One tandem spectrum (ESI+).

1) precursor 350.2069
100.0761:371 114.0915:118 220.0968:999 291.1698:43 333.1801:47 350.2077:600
Ion C18H28N3O4+, likely [M+H]+ of C18H27N3O4; structure open. Estimated probability 0.96. tR 5.4 min.
Annotated peaks: m/z 100.0761 C5H10NO+; m/z 114.0915 C6H12NO+; m/z 220.0968 C12H14NO3+ (C6H14N2O lost); m/z 350.2077 precursor

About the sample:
Organism or sample type: Caenorhabditis elegans
Mass spectrometer: Q Exactive HF
Material: spent medium (exo-metabolome)
Genotype: wild type (N2)
Method: MS2 acquisition: top5
Data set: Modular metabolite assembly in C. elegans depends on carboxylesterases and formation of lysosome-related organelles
